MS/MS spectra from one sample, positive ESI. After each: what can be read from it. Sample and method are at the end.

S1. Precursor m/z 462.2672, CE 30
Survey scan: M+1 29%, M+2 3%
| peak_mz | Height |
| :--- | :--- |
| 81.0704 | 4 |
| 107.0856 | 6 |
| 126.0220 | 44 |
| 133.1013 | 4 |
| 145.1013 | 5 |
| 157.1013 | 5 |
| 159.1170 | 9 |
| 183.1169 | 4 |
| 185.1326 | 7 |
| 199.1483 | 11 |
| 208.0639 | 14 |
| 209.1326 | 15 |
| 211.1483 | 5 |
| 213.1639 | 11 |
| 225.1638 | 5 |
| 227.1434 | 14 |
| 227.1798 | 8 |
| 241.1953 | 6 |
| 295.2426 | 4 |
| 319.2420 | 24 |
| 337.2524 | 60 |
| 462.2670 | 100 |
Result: Best ion formula, uncertain: C26H40NO4S+. May be an in-source fragment. Confidence 0.64. Elutes at 227 s.
Peak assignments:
  81.0704 C6H9+
  107.0856 C8H11+
  126.0220 C2H8NO3S+
  133.1013 C10H13+
  145.1013 C11H13+
  157.1013 C12H13+
  159.1170 C12H15+
  183.1169 C14H15+
  185.1326 C14H17+
  199.1483 C15H19+
  208.0639 C7H14NO4S+
  209.1326 C16H17+
  211.1483 C16H19+
  213.1639 C16H21+
  225.1638 C17H21+
  227.1434 C16H19O+
  227.1798 C17H23+
  241.1953 C18H25+
  295.2426 C22H31+ loss of C4H9NO4S
  319.2420 C24H31+ loss of C2H9NO4S
  337.2524 C24H33O+ loss of C2H7NO3S
  462.2670 C26H40NO4S+ precursor

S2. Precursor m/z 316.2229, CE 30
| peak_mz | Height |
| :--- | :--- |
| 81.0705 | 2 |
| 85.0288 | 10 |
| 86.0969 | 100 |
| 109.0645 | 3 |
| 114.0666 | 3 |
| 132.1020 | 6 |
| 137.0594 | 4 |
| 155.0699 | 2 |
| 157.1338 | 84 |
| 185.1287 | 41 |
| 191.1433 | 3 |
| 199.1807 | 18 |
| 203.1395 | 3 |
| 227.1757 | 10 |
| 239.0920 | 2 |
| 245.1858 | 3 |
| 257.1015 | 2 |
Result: Ion C15H30N3O4+, likely [M+H]+ of C15H29N3O4; structure open. Confidence 0.96. Elutes at 236 s.
Peak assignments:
  85.0288 C4H5O2+
  86.0969 C5H12N+
  132.1020 C6H14NO2+ loss of C9H16N2O2
  137.0594 C8H9O2+ loss of C7H21N3O2
  157.1338 C8H17N2O+ loss of C7H13NO3
  185.1287 C9H17N2O2+ loss of C6H13NO2
  199.1807 C11H23N2O+ loss of C4H7NO3
  227.1757 C12H23N2O2+ loss of C3H7NO2
Ranked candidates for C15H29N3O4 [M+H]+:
  Ala-Ile-Ile, CCC(C)C(NC(=O)C(NC(=O)C(C)N)C(C)CC)C(=O)O, p=0.08
  Ala-Ile-Leu, CCC(C)C(NC(=O)C(C)N)C(=O)NC(CC(C)C)C(=O)O, p=0.06
  Ala-Leu-Ile, CCC(C)C(NC(=O)C(CC(C)C)NC(=O)C(C)N)C(=O)O, p=0.05
  Ala-Leu-Leu, CC(C)CC(NC(=O)C(CC(C)C)NC(=O)C(C)N)C(=O)O, p=0.03
  none of these, p=0.78

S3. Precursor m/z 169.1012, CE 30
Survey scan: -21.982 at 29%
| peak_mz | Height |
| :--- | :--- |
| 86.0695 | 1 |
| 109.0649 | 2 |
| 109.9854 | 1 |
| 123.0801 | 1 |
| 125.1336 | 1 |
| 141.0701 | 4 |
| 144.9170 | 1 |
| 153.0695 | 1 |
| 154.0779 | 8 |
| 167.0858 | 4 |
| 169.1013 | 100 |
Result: The ion is C13H13+. Confidence 1.00. Elutes at 227 s.
Peak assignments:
  141.0701 C11H9+ loss of C2H4
  153.0695 C12H9+ loss of CH4
  154.0779 C12H10+•
  169.1013 C13H13+ precursor

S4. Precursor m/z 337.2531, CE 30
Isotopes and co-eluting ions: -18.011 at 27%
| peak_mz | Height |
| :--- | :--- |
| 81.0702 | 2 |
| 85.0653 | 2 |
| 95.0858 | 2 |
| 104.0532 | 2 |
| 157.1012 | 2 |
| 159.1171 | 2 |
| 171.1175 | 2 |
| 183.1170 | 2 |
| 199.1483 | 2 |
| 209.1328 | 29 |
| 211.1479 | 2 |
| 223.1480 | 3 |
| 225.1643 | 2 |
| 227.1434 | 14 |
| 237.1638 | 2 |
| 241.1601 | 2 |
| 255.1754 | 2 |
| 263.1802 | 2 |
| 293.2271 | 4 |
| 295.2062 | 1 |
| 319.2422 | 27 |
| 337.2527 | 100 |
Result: Best ion formula, uncertain: C24H33O+. Confidence 0.84. Elutes at 230 s.
Peak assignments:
  81.0702 C6H9+
  85.0653 C5H9O+
  95.0858 C7H11+
  157.1012 C12H13+ loss of C12H20O
  159.1171 C12H15+ loss of C12H18O
  171.1175 C13H15+ loss of C11H18O
  183.1170 C14H15+ loss of C10H18O
  199.1483 C15H19+ loss of C9H14O
  209.1328 C16H17+ loss of C8H16O
  211.1479 C16H19+ loss of C8H14O
  223.1480 C17H19+ loss of C7H14O
  225.1643 C17H21+ loss of C7H12O
  227.1434 C16H19O+ loss of C8H14
  237.1638 C18H21+ loss of C6H12O
  255.1754 C18H23O+ loss of C6H10
  263.1802 C20H23+ loss of C4H10O
  293.2271 C22H29+ loss of C2H4O
  295.2062 C21H27O+ loss of C3H6
  319.2422 C24H31+ loss of H2O
  337.2527 C24H33O+ precursor

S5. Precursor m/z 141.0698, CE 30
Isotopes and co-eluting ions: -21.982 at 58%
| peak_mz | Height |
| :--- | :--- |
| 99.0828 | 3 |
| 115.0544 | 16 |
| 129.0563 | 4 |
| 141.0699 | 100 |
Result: The ion is C11H9+. Confidence 0.90. Elutes at 221 s.
Peak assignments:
  115.0544 C9H7+ loss of C2H2
  141.0699 C11H9+ precursor

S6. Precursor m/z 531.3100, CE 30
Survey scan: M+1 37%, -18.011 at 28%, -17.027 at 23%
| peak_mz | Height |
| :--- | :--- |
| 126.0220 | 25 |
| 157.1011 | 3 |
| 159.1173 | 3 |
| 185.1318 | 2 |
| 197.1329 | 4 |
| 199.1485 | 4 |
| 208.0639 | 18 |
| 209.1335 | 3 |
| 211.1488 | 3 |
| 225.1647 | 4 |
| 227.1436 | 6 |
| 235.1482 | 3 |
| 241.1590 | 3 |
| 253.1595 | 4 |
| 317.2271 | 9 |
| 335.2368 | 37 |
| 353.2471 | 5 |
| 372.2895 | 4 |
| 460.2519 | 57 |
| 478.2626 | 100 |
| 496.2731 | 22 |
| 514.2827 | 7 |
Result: Ion C26H47N2O7S+, likely [M+NH4]+ of C26H43NO7S; structure open. Class: Steroids and steroid derivatives. Confidence 0.98. Elutes at 237 s.
Peak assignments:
  126.0220 C2H8NO3S+
  208.0639 C7H14NO4S+
  227.1436 C16H19O+
  253.1595 C18H21O+
  317.2271 C24H29+
  460.2519 C26H38NO4S+ loss of H9NO3
  478.2626 C26H40NO5S+ loss of 2 H2O + NH3
  496.2731 C26H42NO6S+ loss of H2O + NH3
  514.2827 C26H44NO7S+ loss of NH3
Ranked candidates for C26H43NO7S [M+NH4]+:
  7-oxo-taurodeoxycholate, CC(CCC(=O)NCCS(=O)(=O)O)C1CCC2C3C(=O)CC4CC(O)CCC4(C)C3CC(O)C12C, p=0.44
  none of these, p=0.56

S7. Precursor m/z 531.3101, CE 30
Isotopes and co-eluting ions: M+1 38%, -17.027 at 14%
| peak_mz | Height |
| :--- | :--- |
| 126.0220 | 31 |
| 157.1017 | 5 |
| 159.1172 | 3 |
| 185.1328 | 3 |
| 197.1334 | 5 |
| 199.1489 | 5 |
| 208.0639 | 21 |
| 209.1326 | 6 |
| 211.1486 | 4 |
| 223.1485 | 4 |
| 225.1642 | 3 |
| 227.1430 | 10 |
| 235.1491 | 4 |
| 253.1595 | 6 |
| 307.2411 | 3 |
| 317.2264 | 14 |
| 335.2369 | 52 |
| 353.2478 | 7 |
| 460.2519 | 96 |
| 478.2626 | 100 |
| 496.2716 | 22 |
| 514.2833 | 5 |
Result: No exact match. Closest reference: a known compound, CC(CCC(=O)O)C1CCC2C3C(O)CC4CC(NCCS(=O)(=O)O)CCC4(C)C3CC(O)C12C ([M+NH4]+ 533.3255), shifted by -2.0157 (-H2). Ion C26H47N2O7S+, neutral C26H43NO7S. Treat the relationship as a lead only. Elutes at 233 s.
Peak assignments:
  126.0220 C2H8NO3S+
  157.1017 C12H13+
  159.1172 C12H15+
  185.1328 C14H17+
  197.1334 C15H17+
  199.1489 C15H19+
  211.1486 C16H19+
  225.1642 C17H21+
  227.1430 C16H19O+
  235.1491 C18H19+
  253.1595 C18H21O+
  307.2411 C15H35N2O2S+
  460.2519 C26H38NO4S+ loss of H9NO3
  478.2626 C26H40NO5S+ loss of 2 H2O + NH3
  514.2833 C26H44NO7S+ loss of NH3

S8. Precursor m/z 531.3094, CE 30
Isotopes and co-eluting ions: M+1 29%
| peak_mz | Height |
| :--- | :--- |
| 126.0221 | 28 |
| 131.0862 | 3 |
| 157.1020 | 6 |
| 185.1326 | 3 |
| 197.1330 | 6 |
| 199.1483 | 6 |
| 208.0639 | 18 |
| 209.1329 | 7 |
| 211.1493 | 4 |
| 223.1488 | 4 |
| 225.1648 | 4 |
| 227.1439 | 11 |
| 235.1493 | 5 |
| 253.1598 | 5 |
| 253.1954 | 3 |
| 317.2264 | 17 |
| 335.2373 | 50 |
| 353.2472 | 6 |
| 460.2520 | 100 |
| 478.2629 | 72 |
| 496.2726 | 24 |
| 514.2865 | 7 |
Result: Level 3: related to the [M+NH4]+ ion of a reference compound, CC(CCC(=O)O)C1CCC2C3C(O)CC4CC(NCCS(=O)(=O)O)CCC4(C)C3CC(O)C12C, with -H2 (-2.0157 Da). Ion C26H47N2O7S+, neutral C26H43NO7S. The scaffold is a hypothesis. Elutes at 223 s.
Peak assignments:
  126.0221 C2H8NO3S+
  131.0862 C10H11+
  157.1020 C12H13+
  185.1326 C14H17+
  197.1330 C15H17+
  199.1483 C15H19+
  211.1493 C16H19+
  223.1488 C17H19+
  225.1648 C17H21+
  227.1439 C16H19O+
  235.1493 C18H19+
  253.1598 C18H21O+
  460.2520 C26H38NO4S+ loss of H9NO3
  478.2629 C26H40NO5S+ loss of 2 H2O + NH3
  496.2726 C26H42NO6S+ loss of H2O + NH3

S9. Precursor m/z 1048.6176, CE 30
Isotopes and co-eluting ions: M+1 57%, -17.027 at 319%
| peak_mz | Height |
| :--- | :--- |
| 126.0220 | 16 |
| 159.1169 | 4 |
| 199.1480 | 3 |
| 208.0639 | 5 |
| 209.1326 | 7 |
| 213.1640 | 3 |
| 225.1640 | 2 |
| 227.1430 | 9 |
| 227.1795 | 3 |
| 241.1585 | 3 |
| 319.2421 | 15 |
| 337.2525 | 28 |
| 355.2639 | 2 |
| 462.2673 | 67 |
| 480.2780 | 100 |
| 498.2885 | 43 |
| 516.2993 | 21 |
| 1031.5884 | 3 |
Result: The ion is C52H94N3O14S2+. Another ion of the same compound would help confirm this. Confidence 0.98. Elutes at 236 s.
Peak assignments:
  126.0220 C2H8NO3S+
  208.0639 C7H14NO4S+
  227.1430 C16H19O+
  480.2780 C26H42NO5S+
  498.2885 C26H44NO6S+
  516.2993 C26H46NO7S+

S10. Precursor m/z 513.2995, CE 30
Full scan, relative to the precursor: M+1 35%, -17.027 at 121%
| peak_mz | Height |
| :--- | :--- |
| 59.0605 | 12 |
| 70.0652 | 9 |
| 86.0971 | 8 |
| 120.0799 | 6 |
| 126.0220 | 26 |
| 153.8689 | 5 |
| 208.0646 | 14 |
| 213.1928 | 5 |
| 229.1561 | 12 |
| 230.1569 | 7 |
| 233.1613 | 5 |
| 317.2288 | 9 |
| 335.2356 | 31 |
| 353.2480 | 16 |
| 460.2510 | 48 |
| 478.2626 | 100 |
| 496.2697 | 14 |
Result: Ion C26H45N2O6S+, likely [M+NH4]+ of C26H41NO6S; structure open. Class: Steroids and steroid derivatives. Confidence 0.96. Elutes at 239 s.
Peak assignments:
  59.0605 C2H7N2+
  70.0652 C4H8N+
  86.0971 C5H12N+
  126.0220 C2H8NO3S+
  208.0646 C7H14NO4S+
  230.1569 C12H24NOS+
  335.2356 C16H35N2O3S+ loss of C10H10O3
  460.2510 C26H38NO4S+ loss of 2 H2O + NH3
  478.2626 C26H40NO5S+ loss of H2O + NH3

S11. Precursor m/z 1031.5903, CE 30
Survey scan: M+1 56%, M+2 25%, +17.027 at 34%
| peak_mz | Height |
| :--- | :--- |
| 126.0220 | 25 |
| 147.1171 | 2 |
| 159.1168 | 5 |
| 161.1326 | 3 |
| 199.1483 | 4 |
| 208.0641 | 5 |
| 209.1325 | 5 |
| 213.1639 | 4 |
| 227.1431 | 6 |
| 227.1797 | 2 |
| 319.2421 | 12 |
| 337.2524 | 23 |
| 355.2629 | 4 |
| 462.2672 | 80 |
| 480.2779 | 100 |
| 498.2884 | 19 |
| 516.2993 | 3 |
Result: The ion is C52H91N2O14S2+. Class: Steroids and steroid derivatives. Confidence 1.00. Elutes at 238 s.
Peak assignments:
  126.0220 C2H8NO3S+
  159.1168 C12H15+
  199.1483 C15H19+
  208.0641 C7H14NO4S+
  227.1431 C16H19O+
  355.2629 C24H35O2+
  462.2672 C26H40NO4S+
  480.2779 C26H42NO5S+
  498.2884 C26H44NO6S+
Ranked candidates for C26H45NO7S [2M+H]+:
  taurohyocholic acid, CC(CCC(=O)NCCS(=O)(=O)O)C1CCC2C3C(O)C(O)C4CC(O)CCC4(C)C3CCC12C, p=0.30
  none of these, p=0.70

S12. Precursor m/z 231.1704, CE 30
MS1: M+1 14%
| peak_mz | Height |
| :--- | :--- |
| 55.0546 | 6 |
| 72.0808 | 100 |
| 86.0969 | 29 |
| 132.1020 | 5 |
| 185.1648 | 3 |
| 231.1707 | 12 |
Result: The ion is C11H23N2O3+. Class: Carboxylic acids and derivatives. Confidence 1.00. Elutes at 237 s.
Peak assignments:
  55.0546 C4H7+ loss of C7H16N2O3
  72.0808 C4H10N+ loss of C7H13NO3
  86.0969 C5H12N+ loss of C6H11NO3
  132.1020 C6H14NO2+ loss of C5H9NO
  231.1707 C11H23N2O3+ precursor

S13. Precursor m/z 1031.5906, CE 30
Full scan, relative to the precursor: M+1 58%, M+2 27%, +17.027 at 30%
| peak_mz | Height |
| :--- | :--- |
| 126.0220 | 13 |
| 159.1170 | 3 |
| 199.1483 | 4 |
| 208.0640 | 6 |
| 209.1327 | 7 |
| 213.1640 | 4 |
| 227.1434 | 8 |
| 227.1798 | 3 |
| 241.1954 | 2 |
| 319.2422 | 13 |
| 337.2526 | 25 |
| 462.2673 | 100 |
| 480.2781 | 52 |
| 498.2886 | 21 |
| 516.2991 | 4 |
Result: The ion is C52H91N2O14S2+. Class: Steroids and steroid derivatives. Confidence 1.00. Elutes at 229 s.
Peak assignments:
  126.0220 C2H8NO3S+
  208.0640 C7H14NO4S+
  213.1640 C16H21+
  227.1434 C16H19O+
  462.2673 C26H40NO4S+
  480.2781 C26H42NO5S+
  498.2886 C26H44NO6S+
Ranked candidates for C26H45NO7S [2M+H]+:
  Taurocholic acid, CC(CCC(=O)NCCS(=O)(=O)O)C1CCC2C3C(O)CC4CC(O)CCC4(C)C3CC(O)C12C, p=0.30
  none of these, p=0.70

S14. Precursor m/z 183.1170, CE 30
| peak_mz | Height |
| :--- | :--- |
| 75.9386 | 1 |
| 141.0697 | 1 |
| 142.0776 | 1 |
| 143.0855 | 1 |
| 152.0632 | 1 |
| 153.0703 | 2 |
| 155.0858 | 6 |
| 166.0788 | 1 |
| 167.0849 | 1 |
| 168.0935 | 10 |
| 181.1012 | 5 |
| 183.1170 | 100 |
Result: The ion is C14H15+. Confidence 1.00. Elutes at 225 s.
Peak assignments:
  141.0697 C11H9+ loss of C3H6
  142.0776 C11H10+•
  143.0855 C11H11+ loss of C3H4
  153.0703 C12H9+ loss of C2H6
  155.0858 C12H11+ loss of C2H4
  167.0849 C13H11+ loss of CH4
  168.0935 C13H12+•
  183.1170 C14H15+ precursor

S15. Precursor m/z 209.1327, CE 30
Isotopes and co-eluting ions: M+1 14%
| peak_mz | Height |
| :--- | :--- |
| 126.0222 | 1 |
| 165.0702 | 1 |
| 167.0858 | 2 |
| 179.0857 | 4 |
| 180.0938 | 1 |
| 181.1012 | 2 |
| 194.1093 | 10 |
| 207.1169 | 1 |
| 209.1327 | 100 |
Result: The ion is C16H17+. Confidence 0.99. Elutes at 227 s.
Peak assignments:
  165.0702 C13H9+ loss of C3H8
  167.0858 C13H11+ loss of C3H6
  179.0857 C14H11+ loss of C2H6
  180.0938 C14H12+•
  181.1012 C14H13+ loss of C2H4
  194.1093 C15H14+•
  209.1327 C16H17+ precursor

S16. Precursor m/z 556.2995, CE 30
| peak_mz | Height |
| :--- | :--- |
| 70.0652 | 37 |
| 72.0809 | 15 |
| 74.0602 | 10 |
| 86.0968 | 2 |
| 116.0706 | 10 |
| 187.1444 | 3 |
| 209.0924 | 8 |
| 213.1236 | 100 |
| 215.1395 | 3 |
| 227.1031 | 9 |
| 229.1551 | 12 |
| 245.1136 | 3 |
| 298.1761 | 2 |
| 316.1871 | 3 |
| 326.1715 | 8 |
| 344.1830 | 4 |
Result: Ion C25H42N5O9+, likely [M+H]+ of C25H41N5O9; structure open. Class: Polypeptides. Confidence 0.98. Elutes at 230 s.
Peak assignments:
  70.0652 C4H8N+
  72.0809 C4H10N+
  74.0602 C3H8NO+
  116.0706 C5H10NO2+
  209.0924 C10H13N2O3+
  213.1236 C10H17N2O3+
  227.1031 C10H15N2O4+
  229.1551 C11H21N2O3+
  326.1715 C15H24N3O5+
Ranked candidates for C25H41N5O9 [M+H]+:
  CC(=O)NC(C(=O)NC(C(=O)NC(C(=O)N1CCCC1C(=O)N1CCCC1C(=O)O)C(C)C)C(C)O)C(C)O (in silico), p=0.20
  none of these, p=0.80

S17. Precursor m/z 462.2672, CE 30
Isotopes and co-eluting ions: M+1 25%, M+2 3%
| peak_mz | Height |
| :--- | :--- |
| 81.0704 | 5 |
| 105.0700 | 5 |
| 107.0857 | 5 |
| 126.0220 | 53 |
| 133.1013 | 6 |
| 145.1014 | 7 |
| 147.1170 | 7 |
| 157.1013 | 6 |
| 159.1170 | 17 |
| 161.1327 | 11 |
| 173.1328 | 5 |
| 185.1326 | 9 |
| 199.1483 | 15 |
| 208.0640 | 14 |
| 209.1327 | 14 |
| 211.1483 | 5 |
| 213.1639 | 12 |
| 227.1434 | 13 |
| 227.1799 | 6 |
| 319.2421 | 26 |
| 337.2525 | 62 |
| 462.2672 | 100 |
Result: Best ion formula, uncertain: C26H40NO4S+. May be an in-source fragment. Confidence 0.64. Elutes at 236 s.
Peak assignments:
  81.0704 C6H9+
  105.0700 C8H9+
  107.0857 C8H11+
  126.0220 C2H8NO3S+
  133.1013 C10H13+
  145.1014 C11H13+
  147.1170 C11H15+
  157.1013 C12H13+
  159.1170 C12H15+
  161.1327 C12H17+
  173.1328 C13H17+
  185.1326 C14H17+
  199.1483 C15H19+
  208.0640 C7H14NO4S+
  209.1327 C16H17+
  211.1483 C16H19+
  213.1639 C16H21+
  227.1434 C16H19O+
  227.1799 C17H23+
  319.2421 C24H31+ loss of C2H9NO4S
  337.2525 C24H33O+ loss of C2H7NO3S
  462.2672 C26H40NO4S+ precursor

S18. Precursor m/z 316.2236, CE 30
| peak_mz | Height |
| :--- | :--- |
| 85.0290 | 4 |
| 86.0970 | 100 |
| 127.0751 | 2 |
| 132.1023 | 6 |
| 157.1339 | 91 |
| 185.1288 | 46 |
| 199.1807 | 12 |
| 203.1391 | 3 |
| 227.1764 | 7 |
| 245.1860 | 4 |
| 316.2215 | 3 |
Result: Ion C15H30N3O4+, likely [M+H]+ of C15H29N3O4; structure open. Confidence 0.97. Elutes at 226 s.
Peak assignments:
  85.0290 C4H5O2+
  86.0970 C5H12N+
  132.1023 C6H14NO2+ loss of C9H16N2O2
  157.1339 C8H17N2O+ loss of C7H13NO3
  185.1288 C9H17N2O2+ loss of C6H13NO2
  199.1807 C11H23N2O+ loss of C4H7NO3
  227.1764 C12H23N2O2+ loss of C3H7NO2
  316.2215 C15H30N3O4+ precursor
Ranked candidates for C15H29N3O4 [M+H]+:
  Ala-Ile-Ile, CCC(C)C(NC(=O)C(NC(=O)C(C)N)C(C)CC)C(=O)O, p=0.08
  Ala-Ile-Leu, CCC(C)C(NC(=O)C(C)N)C(=O)NC(CC(C)C)C(=O)O, p=0.06
  Ala-Leu-Ile, CCC(C)C(NC(=O)C(CC(C)C)NC(=O)C(C)N)C(=O)O, p=0.05
  Ala-Leu-Leu, CC(C)CC(NC(=O)C(CC(C)C)NC(=O)C(C)N)C(=O)O, p=0.03
  none of these, p=0.78

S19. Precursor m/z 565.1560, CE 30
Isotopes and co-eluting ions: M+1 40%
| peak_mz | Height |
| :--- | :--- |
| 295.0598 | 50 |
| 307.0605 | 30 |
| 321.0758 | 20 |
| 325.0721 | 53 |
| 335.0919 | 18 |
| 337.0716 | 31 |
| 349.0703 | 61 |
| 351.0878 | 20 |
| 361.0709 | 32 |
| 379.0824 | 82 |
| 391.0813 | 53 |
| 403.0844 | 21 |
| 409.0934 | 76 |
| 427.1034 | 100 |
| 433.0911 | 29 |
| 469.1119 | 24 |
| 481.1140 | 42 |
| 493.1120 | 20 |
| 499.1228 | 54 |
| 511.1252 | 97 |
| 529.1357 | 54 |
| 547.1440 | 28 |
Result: Putatively Isoschaftoside (C26H28O14, [M+H]+): O=c1cc(-c2ccc(O)cc2)oc2c(C3OC(CO)C(O)C(O)C3O)c(O)c(C3OCC(O)C(O)C3O)c(O)c12 The spectrum does not separate it from Schaftoside (O=c1cc(-c2ccc(O)cc2)oc2c(C3OCC(O)C(O)C3O)c(O)c(C3OC(CO)C(O)C(O)C3O)c(O)c12). (Phenylpropanoids and polyketides > Flavonoids). Elutes at 234 s.
Peak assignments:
  295.0598 C17H11O5+
  307.0605 C18H11O5+
  321.0758 C19H13O5+
  335.0919 C20H15O5+
  337.0716 C19H13O6+
  427.1034 C22H19O9+ loss of C4H10O5
  433.0911 C24H17O8+ loss of C2H12O6
  481.1140 C25H21O10+ loss of CH8O4
  493.1120 C26H21O10+ loss of H8O4
  499.1228 C25H23O11+ loss of CH6O3
  511.1252 C26H23O11+ loss of 3 H2O
  529.1357 C26H25O12+ loss of 2 H2O
  547.1440 C26H27O13+ loss of H2O

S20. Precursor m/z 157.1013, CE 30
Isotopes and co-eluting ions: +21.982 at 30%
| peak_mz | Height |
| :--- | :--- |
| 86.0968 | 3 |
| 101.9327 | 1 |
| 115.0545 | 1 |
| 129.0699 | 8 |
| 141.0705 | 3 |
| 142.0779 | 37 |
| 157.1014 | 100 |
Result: The ion is C12H13+. Confidence 1.00. Elutes at 225 s.
Peak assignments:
  129.0699 C10H9+ loss of C2H4
  141.0705 C11H9+ loss of CH4
  142.0779 C11H10+•
  157.1014 C12H13+ precursor

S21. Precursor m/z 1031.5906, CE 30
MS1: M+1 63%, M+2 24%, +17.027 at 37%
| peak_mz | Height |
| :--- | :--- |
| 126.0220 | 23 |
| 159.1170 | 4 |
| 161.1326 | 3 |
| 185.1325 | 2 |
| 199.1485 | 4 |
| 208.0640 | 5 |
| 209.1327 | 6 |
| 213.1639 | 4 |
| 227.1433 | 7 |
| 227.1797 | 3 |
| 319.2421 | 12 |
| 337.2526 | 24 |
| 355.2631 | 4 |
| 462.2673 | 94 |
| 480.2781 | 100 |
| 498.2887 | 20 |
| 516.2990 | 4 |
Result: The ion is C52H91N2O14S2+. Confidence 1.00. Elutes at 234 s.
Peak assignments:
  126.0220 C2H8NO3S+
  159.1170 C12H15+
  208.0640 C7H14NO4S+
  227.1433 C16H19O+
  355.2631 C24H35O2+
  462.2673 C26H40NO4S+
  480.2781 C26H42NO5S+
  498.2887 C26H44NO6S+
Ranked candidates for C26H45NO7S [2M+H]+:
  taurohyocholic acid, CC(CCC(=O)NCCS(=O)(=O)O)C1CCC2C3C(O)C(O)C4CC(O)CCC4(C)C3CCC12C, p=0.30
  none of these, p=0.70

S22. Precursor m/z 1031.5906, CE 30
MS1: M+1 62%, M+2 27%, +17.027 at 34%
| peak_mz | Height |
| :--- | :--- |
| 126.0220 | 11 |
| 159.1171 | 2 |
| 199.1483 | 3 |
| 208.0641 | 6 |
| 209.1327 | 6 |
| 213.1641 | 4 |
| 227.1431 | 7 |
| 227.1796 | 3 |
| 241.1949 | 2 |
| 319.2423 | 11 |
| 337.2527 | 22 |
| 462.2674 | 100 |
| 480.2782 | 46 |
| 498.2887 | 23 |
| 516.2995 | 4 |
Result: The ion is C52H91N2O14S2+. Class: Steroids and steroid derivatives. Confidence 1.00. Elutes at 224 s.
Peak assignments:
  126.0220 C2H8NO3S+
  208.0641 C7H14NO4S+
  227.1431 C16H19O+
  462.2674 C26H40NO4S+
  480.2782 C26H42NO5S+
  498.2887 C26H44NO6S+
  516.2995 C26H46NO7S+
Ranked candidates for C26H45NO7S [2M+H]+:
  Taurocholic acid, CC(CCC(=O)NCCS(=O)(=O)O)C1CCC2C3C(O)CC4CC(O)CCC4(C)C3CC(O)C12C, p=0.30
  none of these, p=0.70

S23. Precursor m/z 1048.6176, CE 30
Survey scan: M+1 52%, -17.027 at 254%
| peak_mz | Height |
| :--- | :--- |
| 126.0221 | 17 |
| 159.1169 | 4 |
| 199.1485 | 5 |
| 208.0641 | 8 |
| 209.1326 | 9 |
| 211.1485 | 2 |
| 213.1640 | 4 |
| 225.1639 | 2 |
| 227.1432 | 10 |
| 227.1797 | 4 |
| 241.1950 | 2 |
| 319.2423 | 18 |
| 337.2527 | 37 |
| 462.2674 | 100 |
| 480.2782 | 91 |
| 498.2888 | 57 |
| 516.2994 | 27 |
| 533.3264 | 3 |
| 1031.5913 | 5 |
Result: The ion is C52H94N3O14S2+. Another ion of the same compound would help confirm this. Confidence 0.98. Elutes at 231 s.
Peak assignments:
  126.0221 C2H8NO3S+
  199.1485 C15H19+
  208.0641 C7H14NO4S+
  213.1640 C16H21+
  227.1432 C16H19O+
  480.2782 C26H42NO5S+
  498.2888 C26H44NO6S+
  516.2994 C26H46NO7S+
  1031.5913 C52H91N2O14S2+ loss of NH3

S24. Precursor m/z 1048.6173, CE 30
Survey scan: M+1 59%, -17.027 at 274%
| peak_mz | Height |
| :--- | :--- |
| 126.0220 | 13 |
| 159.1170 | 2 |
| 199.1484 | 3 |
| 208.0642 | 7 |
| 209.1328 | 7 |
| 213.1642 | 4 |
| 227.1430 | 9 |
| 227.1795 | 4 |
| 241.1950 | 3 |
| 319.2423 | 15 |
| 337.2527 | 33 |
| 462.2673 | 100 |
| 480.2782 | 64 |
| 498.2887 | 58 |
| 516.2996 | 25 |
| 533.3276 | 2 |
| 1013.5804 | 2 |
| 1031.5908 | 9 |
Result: The ion is C52H94N3O14S2+. Another ion of the same compound would help confirm this. Confidence 0.98. Elutes at 227 s.
Peak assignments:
  126.0220 C2H8NO3S+
  208.0642 C7H14NO4S+
  227.1430 C16H19O+
  480.2782 C26H42NO5S+
  498.2887 C26H44NO6S+
  516.2996 C26H46NO7S+
  1031.5908 C52H91N2O14S2+ loss of NH3

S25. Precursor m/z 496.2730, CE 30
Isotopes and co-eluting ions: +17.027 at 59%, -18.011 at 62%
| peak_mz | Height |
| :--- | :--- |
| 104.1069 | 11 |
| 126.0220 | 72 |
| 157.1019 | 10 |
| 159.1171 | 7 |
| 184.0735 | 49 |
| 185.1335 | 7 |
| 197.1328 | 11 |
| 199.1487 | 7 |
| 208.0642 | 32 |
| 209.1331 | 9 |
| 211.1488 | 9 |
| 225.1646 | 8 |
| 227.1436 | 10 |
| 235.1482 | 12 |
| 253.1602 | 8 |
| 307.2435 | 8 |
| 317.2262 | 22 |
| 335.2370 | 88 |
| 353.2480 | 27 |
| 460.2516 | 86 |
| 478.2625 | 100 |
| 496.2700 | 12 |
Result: Level 4: C26H42NO6S+. Elutes at 235 s.
Peak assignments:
  104.1069 C5H14NO+
  126.0220 C2H8NO3S+
  157.1019 C12H13+
  159.1171 C12H15+
  184.0735 C9H12O4+•
  185.1335 C14H17+
  197.1328 C15H17+
  199.1487 C15H19+
  208.0642 C7H14NO4S+
  209.1331 C16H17+
  211.1488 C16H19+
  225.1646 C17H21+
  227.1436 C16H19O+
  235.1482 C18H19+
  317.2262 C24H29+ loss of C2H13NO6S
  335.2370 C24H31O+ loss of C2H11NO5S
  353.2480 C24H33O2+ loss of C2H9NO4S
  460.2516 C26H38NO4S+ loss of 2 H2O
  478.2625 C26H40NO5S+ loss of H2O
  496.2700 C26H42NO6S+ precursor

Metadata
Instrument: Thermo Q Exactive HF hybrid Orbitrap
Run type: pooled QC
Sample: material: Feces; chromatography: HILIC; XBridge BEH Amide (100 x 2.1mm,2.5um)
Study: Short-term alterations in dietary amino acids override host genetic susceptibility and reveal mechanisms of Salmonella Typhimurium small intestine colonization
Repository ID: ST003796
